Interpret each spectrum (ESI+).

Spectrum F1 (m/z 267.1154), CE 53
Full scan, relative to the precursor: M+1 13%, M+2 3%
mid (8–33 %): [59.0495 [C3H7O+], 74.0549, 79.0545 [C6H7+], 98.9847, 103.0216 [C4H7OS+], 105.0702 [C8H9+], 127.0126, 159.1758, 205.0804 [C11H13N2S+]]
high (> 33 %): [61.0110 [C2H5S+], 103.0548 [C8H7+], 120.0812 [C8H10N+], 147.0918 [C9H11N2+], 235.0903 [C12H15N2OS+], 267.1164 [C13H19N2O2S+ precursor]]
Result: C13H19N2O2S+; most likely C13H18N2O2S as [M+H]+. No structure assigned. Class: Benzene and substituted derivatives. Eluted at 4.2 min.

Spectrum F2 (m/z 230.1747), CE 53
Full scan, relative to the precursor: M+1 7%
low (≤ 8 %): [75.9895]
mid (8–33 %): [56.0500 [C3H6N+], 58.0656 [C3H8N+], 67.0546 [C5H7+], 70.0655 [C4H8N+], 71.0732, 72.0811 [C4H10N+], 78.9922, 91.9511, 166.1592 [C11H20N+]]
high (> 33 %): [55.0546 [C4H7+], 184.1703 [C11H22NO+]]
Result: C12H24NO3+; most likely C12H23NO3 as [M+H]+. No structure assigned. Class: Carboxylic acids and derivatives. Eluted at 4.2 min.

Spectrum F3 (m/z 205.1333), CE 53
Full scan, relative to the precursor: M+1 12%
low (≤ 8 %): [151.1970]
mid (8–33 %): [74.0604 [C3H8NO+], 79.0547 [C6H7+], 103.0542 [C8H7+], 107.0731, 149.1076 [C9H13N2+]]
high (> 33 %): [105.0704 [C8H9+], 117.0575 [C8H7N+•], 132.0810 [C9H10N+], 205.1339 [C12H17N2O+ precursor]]
Result: C12H17N2O+; most likely C12H16N2O as [M+H]+. No structure assigned. Eluted at 4.3 min.

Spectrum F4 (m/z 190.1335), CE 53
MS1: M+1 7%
mid (8–33 %): [87.0368, 91.9508, 96.0811 [C6H10N+], 108.0811 [C7H10N+]]
high (> 33 %): [68.0498 [C4H6N+], 95.0607 [C5H7N2+], 190.1350 [C11H16N3+ precursor]]
Result: C11H16N3+; most likely C11H15N3 as [M+H]+. No structure assigned. Eluted at 4.8 min.
Candidates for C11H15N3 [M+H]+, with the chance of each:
  46% 5-[2-(2,5-dimethylpyrrol-1-yl)ethyl]-1H-imidazole, Cc1ccc(C)n1CCc1cnc[nH]1
  54% none of these

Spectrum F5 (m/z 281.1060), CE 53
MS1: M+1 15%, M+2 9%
mid (8–33 %): [54.0343 [C3H4N+], 70.0719, 81.0450 [C4H5N2+], 85.1025]
high (> 33 %): [55.0421, 82.0528, 123.0795 [C6H9N3+•], 281.1070 [C12H17N4O2S+ precursor]]
Result: C12H17N4O2S+; most likely C12H16N4O2S as [M+H]+. No structure assigned. Eluted at 5.3 min.
Candidates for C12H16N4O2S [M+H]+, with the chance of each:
  50% Cc1ncc(Cn2c(C)c(CCO)sc2=O)c(N)n1
  50% none of these

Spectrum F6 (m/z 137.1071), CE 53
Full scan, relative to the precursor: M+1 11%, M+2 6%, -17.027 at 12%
mid (8–33 %): [95.0607 [C5H7N2+], 96.0684, 97.1035]
high (> 33 %): [137.1077 [C8H13N2+ precursor]]
Result: Composition C8H13N2+; not identified further. Eluted at 5.3 min.

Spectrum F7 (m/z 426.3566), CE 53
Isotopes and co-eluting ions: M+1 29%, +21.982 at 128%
low (≤ 8 %): [57.0705 [C4H9+], 58.0656, 91.9479, 91.9529, 171.9588]
mid (8–33 %): [57.0339 [C3H5O+], 60.0812 [C3H10N+]]
high (> 33 %): [85.0287 [C4H5O2+]]
Result: Composition C25H48NO4+; not identified further. Eluted at 5.7 min.

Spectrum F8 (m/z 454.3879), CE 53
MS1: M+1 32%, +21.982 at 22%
low (≤ 8 %): [54.0710, 55.0547 [C4H7+], 423.1145]
mid (8–33 %): [57.0339 [C3H5O+], 60.0812 [C3H10N+]]
high (> 33 %): [85.0286 [C4H5O2+], 454.3889 [C27H52NO4+ precursor]]
Result: Composition C27H52NO4+; not identified further. Class: Fatty Acyls. Eluted at 5.7 min.

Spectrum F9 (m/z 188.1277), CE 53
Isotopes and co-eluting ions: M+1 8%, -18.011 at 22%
mid (8–33 %): [55.0549 [C4H7+], 59.0496 [C3H7O+], 64.9276, 73.0652 [C4H9O+], 91.9711, 115.0756 [C6H11O2+], 142.1239 [C8H16NO+]]
high (> 33 %): [69.0702 [C5H9+], 74.0603 [C3H8NO+], 188.1281 [C9H18NO3+ precursor]]
Result: Composition C9H18NO3+; not identified further. Eluted at 6.7 min.

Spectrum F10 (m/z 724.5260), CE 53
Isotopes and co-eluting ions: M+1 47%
mid (8–33 %): [53.0390 [C4H5+], 55.0182 [C3H3O+], 57.0341 [C3H5O+], 57.0704 [C4H9+], 65.0390 [C5H5+], 69.0336 [C4H5O+], 81.0702 [C6H9+], 93.0700 [C7H9+], 97.0653 [C6H9O+], 98.9844 [H4O4P+], 105.0443, 105.0704 [C8H9+], 157.0208, 361.2755 [C23H37O3+], 364.2618 [C18H39NO4P+], 377.0620]
high (> 33 %): [55.0548 [C4H7+], 67.0546 [C5H7+], 79.0544 [C6H7+], 91.0545 [C7H7+], 91.9519, 95.0496 [C6H7O+], 724.5280 [C41H75NO7P+ precursor]]
Result: Composition C41H75NO7P+; not identified further. Class: Glycerophospholipids. Eluted at 7.0 min.

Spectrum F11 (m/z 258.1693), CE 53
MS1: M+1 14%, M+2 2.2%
low (≤ 8 %): [57.0703, 67.0547 [C5H7+], 79.0545 [C6H7+], 123.1175 [C9H15+], 165.8278, 176.8161]
mid (8–33 %): [81.0702 [C6H9+], 85.0287 [C4H5O2+]]
high (> 33 %): [58.0656 [C3H8N+], 258.1711 [C13H24NO4+ precursor]]
Result: Composition C13H24NO4+; not identified further. Eluted at 7.0 min.

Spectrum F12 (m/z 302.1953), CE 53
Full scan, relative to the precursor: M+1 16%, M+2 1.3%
low (≤ 8 %): [55.0547 [C4H7+], 57.0702 [C4H9+], 85.0650, 93.0703, 95.0857 [C7H11+], 128.1073]
mid (8–33 %): [58.0656 [C3H8N+], 62.0604 [C2H8NO+], 67.0546 [C5H7+], 79.0545 [C6H7+], 123.1172 [C9H15+]]
high (> 33 %): [81.0701 [C6H9+], 84.0810 [C5H10N+], 102.0917 [C5H12NO+], 302.1967 [C15H28NO5+ precursor]]
Result: C15H28NO5+; most likely C15H27NO5 as [M+H]+. No structure assigned. Eluted at 7.1 min.
Candidates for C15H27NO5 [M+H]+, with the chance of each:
  11% CC1(C)CC(OC(=O)CCC(=O)O)CC(C)(C)N1CCO
  4% CC1(C)CC(O)CC(C)(C)N1CCOC(=O)CCC(=O)O
  85% none of these

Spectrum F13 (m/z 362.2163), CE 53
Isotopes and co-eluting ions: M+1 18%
low (≤ 8 %): [91.9482, 262.9217, 276.1305]
mid (8–33 %): [82.0652 [C5H8N+], 91.9531, 142.0865 [C7H12NO2+]]
high (> 33 %): [59.0496 [C3H7O+], 70.0654 [C4H8N+], 100.0761 [C5H10NO+], 128.0709 [C6H10NO2+], 362.2185 [C17H32NO7+ precursor]]
Result: Formula only (level 4): ion C17H32NO7+; adduct uncertain. Eluted at 7.7 min.

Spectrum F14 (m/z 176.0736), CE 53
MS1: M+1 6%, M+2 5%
low (≤ 8 %): [72.9084, 102.1019, 148.0562]
mid (8–33 %): [55.0546 [C4H7+], 57.0704 [C4H9+], 70.0654 [C4H8N+], 74.0238 [C2H4NO2+], 84.0811 [C5H10N+], 89.0422 [C4H9S+], 90.0374 [C3H8NS+], 96.0811 [C6H10N+], 102.0554 [C4H8NO2+], 111.0815 [C7H11O+], 129.1049, 146.9101, 157.1034, 158.0641 [C7H12NOS+]]
high (> 33 %): [56.0500 [C3H6N+], 58.0656 [C3H8N+], 73.0109 [C3H5S+], 130.0689 [C6H12NS+], 176.0747 [C7H14NO2S+ precursor]]
Result: C7H14NO2S+; most likely C7H13NO2S as [M+H]+. No structure assigned. Class: Carboxylic acids and derivatives. Eluted at 7.8 min.
Candidates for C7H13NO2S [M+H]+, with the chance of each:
  40% 2,2-dimethyl-1,3-thiazinane-4-carboxylic acid, CC1(C)NC(C(=O)O)CCS1
  20% 2-ethyl-1,3-thiazinane-4-carboxylic acid, CCC1NC(C(=O)O)CCS1
  40% none of these

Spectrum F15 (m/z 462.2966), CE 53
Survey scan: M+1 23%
low (≤ 8 %): [53.0391 [C4H5+], 56.0500 [C3H6N+], 57.0340 [C3H5O+], 57.0704 [C4H9+], 58.0656 [C3H8N+], 65.0388 [C5H5+], 68.0498 [C4H6N+], 69.0702 [C5H9+], 70.0654 [C4H8N+], 80.0496 [C5H6N+], 82.0654 [C5H8N+], 83.0859 [C6H11+], 84.0812 [C5H10N+], 91.0548 [C7H7+], 93.0702 [C7H9+], 94.0648 [C6H8N+], 95.0493 [C6H7O+], 95.0858 [C7H11+], 107.0860 [C8H11+], 110.0965 [C7H12N+], 121.1005, 136.0157 [C3H7NO3P+], 206.7756, 247.2424 [C18H31+], 290.2833, 308.2961 [C20H38NO+], 444.2892 [C23H43NO5P+]]
mid (8–33 %): [55.0548 [C4H7+], 67.0546 [C5H7+], 79.0544 [C6H7+], 81.0703 [C6H9+], 98.9845 [H4O4P+]]
high (> 33 %): [462.2993 [C23H45NO6P+ precursor]]
Result: Tentative composition C23H45NO6P+. Another ion of the same compound would help confirm this. Eluted at 7.9 min.

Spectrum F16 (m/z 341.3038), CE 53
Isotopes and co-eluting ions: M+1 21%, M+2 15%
low (≤ 8 %): [69.0703 [C5H9+], 79.0545 [C6H7+], 81.0701 [C6H9+], 83.0857 [C6H11+], 85.1015 [C6H13+], 91.9510, 95.0856 [C7H11+], 109.1020 [C8H13+], 180.1547, 321.2052]
mid (8–33 %): [55.0547 [C4H7+], 57.0340 [C3H5O+], 67.0546 [C5H7+], 71.0857 [C5H11+]]
high (> 33 %): [57.0704 [C4H9+], 341.3058 [C21H41O3+ precursor]]
Result: Composition C21H41O3+; not identified further. Eluted at 7.9 min.

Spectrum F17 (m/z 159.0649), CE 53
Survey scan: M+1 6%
low (≤ 8 %): [55.0548 [C4H7+], 72.0810]
mid (8–33 %): [57.0340 [C3H5O+]]
high (> 33 %): [85.0286 [C4H5O2+]]
Result: Composition C7H11O4+; not identified further. Eluted at 8.0 min.

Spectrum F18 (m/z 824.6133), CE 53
low (≤ 8 %): [58.0656 [C3H8N+]]
mid (8–33 %): [60.0812 [C3H10N+], 104.1073 [C5H14NO+], 806.5705]
high (> 33 %): [71.0733, 86.0967 [C5H12N+], 98.9845 [H4O4P+], 125.0002 [C2H6O4P+], 184.0739 [C5H15NO4P+]]
Result: C47H87NO8P+; most likely C47H86NO8P as [M+H]+. No structure assigned. Class: Glycerophospholipids. Eluted at 8.3 min.

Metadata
Organism: Rattus norvegicus
Acquired on: Thermo Q Exactive Orbitrap
Study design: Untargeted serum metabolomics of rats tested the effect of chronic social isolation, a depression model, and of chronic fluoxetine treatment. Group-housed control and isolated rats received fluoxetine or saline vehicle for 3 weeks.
Sample: time: 3 weeks treatment; treatment: vehicle (saline); material: serum; health: chronic social isolation (depression model); group: Chronic social isolation
Dataset: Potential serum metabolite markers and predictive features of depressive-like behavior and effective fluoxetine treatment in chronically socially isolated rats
